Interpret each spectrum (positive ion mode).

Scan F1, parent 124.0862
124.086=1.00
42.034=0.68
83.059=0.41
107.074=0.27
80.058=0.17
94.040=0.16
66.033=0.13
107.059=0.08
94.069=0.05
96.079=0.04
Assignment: The ion is C6H10N3+. Confidence 1.00.
Annotated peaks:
- 124.086 precursor
- 107.059 C6H7N2+ (NH3 lost)
- 94.040 C4H4N3+ (C2H6 lost)
- 83.059 C4H7N2+ (C2H3N lost)
- 66.033 C4H4N+ (C2H6N2 lost)
- 42.034 C2H4N+ (C4H6N2 lost)

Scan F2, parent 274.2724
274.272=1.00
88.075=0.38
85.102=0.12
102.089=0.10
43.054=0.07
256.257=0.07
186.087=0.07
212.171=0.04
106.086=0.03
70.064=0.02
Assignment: Tentative: Lauryldiethanolamine (C16H35NO2, [M+H]+), CCCCCCCCCCCCN(CCO)CCO, or a close isomer. Chain isomers are possible. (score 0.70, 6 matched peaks).
Annotated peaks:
- 274.272 precursor
- 106.086 C4H12NO2+
- 88.075 C4H10NO+
- 85.102 C6H13+
- 70.064 C4H8N+

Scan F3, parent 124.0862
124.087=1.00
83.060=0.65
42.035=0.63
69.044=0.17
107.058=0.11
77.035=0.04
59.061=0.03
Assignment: The ion is C6H10N3+. Confidence 1.00.
Annotated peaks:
- 124.087 precursor
- 83.060 C4H7N2+ (C2H3N lost)
- 69.044 C3H5N2+ (C3H5N lost)
- 59.061 C2H7N2+ (C4H3N lost)
- 42.035 C2H4N+ (C4H6N2 lost)

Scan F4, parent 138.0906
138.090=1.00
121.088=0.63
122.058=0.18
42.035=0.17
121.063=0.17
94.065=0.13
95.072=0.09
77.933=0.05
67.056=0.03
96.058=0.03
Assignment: The ion is C8H12NO+. Likely class: Pyridines and derivatives. Confidence 1.00.
Annotated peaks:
- 138.090 precursor
- 122.058 C7H8NO+ (CH4 lost)
- 94.065 C6H8N+ (C2H4O lost)
- 42.035 C2H4N+ (C6H8O lost)
Candidates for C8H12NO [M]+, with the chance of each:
- 1-hydroxy-2,4,6-trimethylpyridin-1-ium, Cc1cc(C)[n+](O)c(C)c1 0.15
- 1-hydroxy-2,3,4-trimethylpyridin-1-ium, Cc1cc[n+](O)c(C)c1C 0.10
- 1-hydroxy-2,4,5-trimethylpyridin-1-ium, Cc1cc(C)[n+](O)cc1C 0.10
- 1-hydroxy-2,3,6-trimethylpyridin-1-ium, Cc1ccc(C)[n+](O)c1C 0.08
- none of these 0.57

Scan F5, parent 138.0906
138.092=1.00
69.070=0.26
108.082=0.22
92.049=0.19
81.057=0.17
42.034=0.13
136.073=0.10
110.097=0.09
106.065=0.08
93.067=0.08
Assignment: The ion is C8H12NO+. Confidence 0.99.
Annotated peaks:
- 138.092 precursor
- 110.097 C7H12N+ (CO lost)
- 108.082 C7H10N+ (CH2O lost)
- 106.065 C7H8N+ (CH4O lost)
- 92.049 C6H6N+ (C2H6O lost)
- 69.070 C5H9+ (C3H3NO lost)
- 42.034 C2H4N+ (C6H8O lost)

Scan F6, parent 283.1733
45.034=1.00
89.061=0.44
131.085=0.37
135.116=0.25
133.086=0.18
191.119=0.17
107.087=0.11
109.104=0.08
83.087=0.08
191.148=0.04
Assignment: Best structure, with high confidence: Hexaethylene glycol, OCCOCCOCCOCCOCCOCCO (C12H26O7, [M+H]+). Likely class: Organooxygen compounds. Confidence 0.90.
Annotated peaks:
- 135.116 C10H15+
- 133.086 C6H13O3+ (*CCOCCOCCO)
- 131.085 C10H11+
- 107.087 C8H11+
- 89.061 C4H9O2+ (*CCOCCO)
- 83.087 C6H11+
- 45.034 C2H5O+
Candidates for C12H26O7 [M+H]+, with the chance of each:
- Hexaethylene glycol, OCCOCCOCCOCCOCCOCCO 0.90
- none of these 0.10

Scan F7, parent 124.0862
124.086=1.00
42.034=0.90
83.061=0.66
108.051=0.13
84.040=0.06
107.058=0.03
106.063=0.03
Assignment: The ion is C6H10N3+. Confidence 1.00.
Annotated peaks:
- 124.086 precursor
- 83.061 C4H7N2+ (C2H3N lost)
- 42.034 C2H4N+ (C4H6N2 lost)

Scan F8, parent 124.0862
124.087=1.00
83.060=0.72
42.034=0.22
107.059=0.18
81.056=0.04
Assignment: The ion is C6H10N3+. Confidence 1.00.
Annotated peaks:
- 124.087 precursor
- 107.059 C6H7N2+ (NH3 lost)
- 83.060 C4H7N2+ (C2H3N lost)
- 42.034 C2H4N+ (C4H6N2 lost)

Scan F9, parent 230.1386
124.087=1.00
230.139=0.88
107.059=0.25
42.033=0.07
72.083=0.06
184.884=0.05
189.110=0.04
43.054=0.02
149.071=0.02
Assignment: The ion is C12H16N5+. Likely class: Diazines. Confidence 0.94.
Annotated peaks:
- 230.139 precursor
- 124.087 C6H10N3+
- 107.059 C6H7N2+
- 42.033 C2H4N+

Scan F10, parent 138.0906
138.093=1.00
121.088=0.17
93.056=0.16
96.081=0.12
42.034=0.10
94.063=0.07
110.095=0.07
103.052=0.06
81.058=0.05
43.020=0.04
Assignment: Likely formula C8H11NO ([M+H]+, ion C8H12NO+). Confidence 0.94.
Annotated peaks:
- 138.093 precursor
- 110.095 C7H12N+ (CO lost)
- 96.081 C6H10N+ (C2H2O lost)
- 42.034 C2H4N+ (C6H8O lost)
Candidates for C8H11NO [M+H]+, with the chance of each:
- 2-Anilinoethanol, OCCNc1ccccc1 0.15
- 3-(3-Pyridyl)-1-propanol, OCCCc1cccnc1 0.07
- none of these 0.78

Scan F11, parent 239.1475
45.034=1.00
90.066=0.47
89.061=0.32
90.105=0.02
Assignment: Likely formula C10H22O6 ([M+H]+, ion C10H23O6+). Likely class: Organooxygen compounds. Confidence 0.98.
Annotated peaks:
- 89.061 C4H9O2+
- 45.034 C2H5O+
Candidates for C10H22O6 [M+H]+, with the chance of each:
- pentaethylene glycol, OCCOCCOCCOCCOCCO 0.30
- none of these 0.70

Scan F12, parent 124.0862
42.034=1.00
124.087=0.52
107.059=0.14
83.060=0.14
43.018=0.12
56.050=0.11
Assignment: The ion is C6H10N3+. Confidence 1.00.
Annotated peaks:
- 124.087 precursor
- 107.059 C6H7N2+ (NH3 lost)
- 83.060 C4H7N2+ (C2H3N lost)
- 56.050 C3H6N+ (C3H4N2 lost)
- 42.034 C2H4N+ (C4H6N2 lost)

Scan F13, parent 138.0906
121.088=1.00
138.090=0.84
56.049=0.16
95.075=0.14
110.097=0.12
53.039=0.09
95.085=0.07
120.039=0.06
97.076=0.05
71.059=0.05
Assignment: The ion is C8H12NO+. Confidence 0.97.
Annotated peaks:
- 138.090 precursor
- 110.097 C7H12N+ (CO lost)
- 95.085 C7H11+ (HNCO lost)
- 56.049 C3H6N+ (C5H6O lost)
- 53.039 C4H5+ (C4H7NO lost)
Candidates, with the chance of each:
- 1-hydroxy-3,4,5-trimethylpyridin-1-ium, Cc1c[n+](O)cc(C)c1C as [M]+ 0.13
- 1-hydroxy-2,3,6-trimethylpyridin-1-ium, Cc1ccc(C)[n+](O)c1C as [M]+ 0.10
- 2,4,6-Trimethylpyridine 1-oxide, Cc1cc(C)[n+]([O-])c(C)c1 as [M+H]+ 0.06
- 1-hydroxy-2,4,5-trimethylpyridin-1-ium, Cc1cc(C)[n+](O)cc1C as [M]+ 0.04
- 2,3,5-trimethyl-1-oxidopyridin-1-ium, Cc1cc(C)c(C)[n+]([O-])c1 as [M+H]+ 0.04
- none of these 0.63

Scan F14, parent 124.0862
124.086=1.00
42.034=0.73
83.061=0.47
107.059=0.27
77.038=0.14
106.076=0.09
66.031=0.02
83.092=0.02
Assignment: The ion is C6H10N3+. Confidence 1.00.
Annotated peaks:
- 124.086 precursor
- 107.059 C6H7N2+ (NH3 lost)
- 83.061 C4H7N2+ (C2H3N lost)
- 42.034 C2H4N+ (C4H6N2 lost)

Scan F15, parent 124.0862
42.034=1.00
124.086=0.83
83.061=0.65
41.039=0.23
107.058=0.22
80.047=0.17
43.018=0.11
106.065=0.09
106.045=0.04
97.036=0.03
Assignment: The ion is C6H10N3+. Confidence 1.00.
Annotated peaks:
- 124.086 precursor
- 83.061 C4H7N2+ (C2H3N lost)
- 42.034 C2H4N+ (C4H6N2 lost)
- 41.039 C3H5+ (C3H5N3 lost)

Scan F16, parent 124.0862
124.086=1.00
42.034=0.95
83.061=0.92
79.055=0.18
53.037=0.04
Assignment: The ion is C6H10N3+. Confidence 1.00.
Annotated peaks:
- 124.086 precursor
- 83.061 C4H7N2+ (C2H3N lost)
- 42.034 C2H4N+ (C4H6N2 lost)

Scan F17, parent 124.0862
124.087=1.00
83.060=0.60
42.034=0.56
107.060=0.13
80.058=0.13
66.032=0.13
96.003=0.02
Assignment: The ion is C6H10N3+. Confidence 1.00.
Annotated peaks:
- 124.087 precursor
- 107.060 C6H7N2+ (NH3 lost)
- 83.060 C4H7N2+ (C2H3N lost)
- 66.032 C4H4N+ (C2H6N2 lost)
- 42.034 C2H4N+ (C4H6N2 lost)

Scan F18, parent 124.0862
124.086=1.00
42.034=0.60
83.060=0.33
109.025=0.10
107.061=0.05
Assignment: The ion is C6H10N3+. Confidence 1.00.
Annotated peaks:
- 124.086 precursor
- 107.061 C6H7N2+ (NH3 lost)
- 83.060 C4H7N2+ (C2H3N lost)
- 42.034 C2H4N+ (C4H6N2 lost)

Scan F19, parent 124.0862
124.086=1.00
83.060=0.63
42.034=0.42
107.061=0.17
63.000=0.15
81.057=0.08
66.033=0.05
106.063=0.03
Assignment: The ion is C6H10N3+. Confidence 1.00.
Annotated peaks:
- 124.086 precursor
- 107.061 C6H7N2+ (NH3 lost)
- 83.060 C4H7N2+ (C2H3N lost)
- 66.033 C4H4N+ (C2H6N2 lost)
- 42.034 C2H4N+ (C4H6N2 lost)

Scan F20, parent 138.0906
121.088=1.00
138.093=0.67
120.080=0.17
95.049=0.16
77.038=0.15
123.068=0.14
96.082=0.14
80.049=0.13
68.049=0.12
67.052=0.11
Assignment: No annotation.

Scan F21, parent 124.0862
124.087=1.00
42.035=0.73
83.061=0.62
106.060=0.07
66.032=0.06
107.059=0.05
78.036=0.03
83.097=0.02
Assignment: The ion is C6H10N3+. Confidence 1.00.
Annotated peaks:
- 124.087 precursor
- 107.059 C6H7N2+ (NH3 lost)
- 83.061 C4H7N2+ (C2H3N lost)
- 42.035 C2H4N+ (C4H6N2 lost)

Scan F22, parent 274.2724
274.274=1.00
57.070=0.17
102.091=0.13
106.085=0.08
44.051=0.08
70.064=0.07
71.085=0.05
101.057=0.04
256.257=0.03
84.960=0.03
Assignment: Likely formula C16H35NO2 ([M+H]+, ion C16H36NO2+). Confidence 0.90.
Annotated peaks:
- 274.274 precursor
- 106.085 C4H12NO2+
- 102.091 C5H12NO+
- 71.085 C5H11+
- 70.064 C4H8N+
- 57.070 C4H9+
- 44.051 C2H6N+
Candidates, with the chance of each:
- Lauryldiethanolamine, CCCCCCCCCCCCN(CCO)CCO as [M+H]+ 0.19
- Palmitic acid, CCCCCCCCCCCCCCCC(=O)O as [M+NH4]+ 0.07
- Methyl pentadecanoate, CCCCCCCCCCCCCCC(=O)OC as [M+NH4]+ 0.03
- none of these 0.71

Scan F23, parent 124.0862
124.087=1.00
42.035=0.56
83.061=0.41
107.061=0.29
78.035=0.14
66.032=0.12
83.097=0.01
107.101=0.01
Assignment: The ion is C6H10N3+. Confidence 1.00.
Annotated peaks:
- 124.087 precursor
- 107.061 C6H7N2+ (NH3 lost)
- 83.061 C4H7N2+ (C2H3N lost)
- 78.035 C5H4N+ (CH6N2 lost)
- 66.032 C4H4N+ (C2H6N2 lost)
- 42.035 C2H4N+ (C4H6N2 lost)

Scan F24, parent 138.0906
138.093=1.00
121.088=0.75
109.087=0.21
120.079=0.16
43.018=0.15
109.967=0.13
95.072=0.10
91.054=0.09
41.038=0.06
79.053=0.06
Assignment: No confident match or formula.

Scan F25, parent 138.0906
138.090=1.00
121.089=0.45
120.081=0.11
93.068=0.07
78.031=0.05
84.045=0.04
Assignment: The ion is C8H12NO+. Confidence 1.00.
Annotated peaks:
- 138.090 precursor
- 120.081 C8H10N+ (H2O lost)
- 84.045 C4H6NO+ (C4H6 lost)
Candidates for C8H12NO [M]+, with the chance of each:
- 1-hydroxy-3,4,5-trimethylpyridin-1-ium, Cc1c[n+](O)cc(C)c1C 0.24
- 1-hydroxy-2,4,6-trimethylpyridin-1-ium, Cc1cc(C)[n+](O)c(C)c1 0.08
- 1-hydroxy-2,3,4-trimethylpyridin-1-ium, Cc1cc[n+](O)c(C)c1C 0.05
- 1-hydroxy-2,4,5-trimethylpyridin-1-ium, Cc1cc(C)[n+](O)cc1C 0.04
- none of these 0.59

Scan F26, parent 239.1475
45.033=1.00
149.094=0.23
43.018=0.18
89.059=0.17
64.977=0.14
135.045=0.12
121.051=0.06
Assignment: Likely formula C10H22O6 ([M+H]+, ion C10H23O6+). Confidence 0.95.
Annotated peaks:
- 121.051 C4H9O4+
- 89.059 C4H9O2+
- 45.033 C2H5O+
- 43.018 C2H3O+
Candidates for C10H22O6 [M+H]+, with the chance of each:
- pentaethylene glycol, OCCOCCOCCOCCOCCO 0.49
- none of these 0.51

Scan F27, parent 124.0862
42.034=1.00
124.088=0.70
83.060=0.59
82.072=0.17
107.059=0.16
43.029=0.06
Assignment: The ion is C6H10N3+. Confidence 1.00.
Annotated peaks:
- 124.088 precursor
- 107.059 C6H7N2+ (NH3 lost)
- 83.060 C4H7N2+ (C2H3N lost)
- 42.034 C2H4N+ (C4H6N2 lost)

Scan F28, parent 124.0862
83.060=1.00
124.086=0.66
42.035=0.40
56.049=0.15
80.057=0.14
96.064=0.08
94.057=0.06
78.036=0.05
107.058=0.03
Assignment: The ion is C6H10N3+. Confidence 1.00.
Annotated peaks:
- 124.086 precursor
- 83.060 C4H7N2+ (C2H3N lost)
- 56.049 C3H6N+ (C3H4N2 lost)
- 42.035 C2H4N+ (C4H6N2 lost)

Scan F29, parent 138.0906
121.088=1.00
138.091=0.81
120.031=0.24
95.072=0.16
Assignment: Likely formula C8H11NO ([M+H]+, ion C8H12NO+). Confidence 0.92.

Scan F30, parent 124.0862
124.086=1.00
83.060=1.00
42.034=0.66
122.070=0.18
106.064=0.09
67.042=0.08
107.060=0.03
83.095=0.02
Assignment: The ion is C6H10N3+. Confidence 1.00.
Annotated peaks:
- 124.086 precursor
- 83.060 C4H7N2+ (C2H3N lost)
- 42.034 C2H4N+ (C4H6N2 lost)

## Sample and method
Source: Homo sapiens
MS platform: 6545 Q-TOF LC/MS
Data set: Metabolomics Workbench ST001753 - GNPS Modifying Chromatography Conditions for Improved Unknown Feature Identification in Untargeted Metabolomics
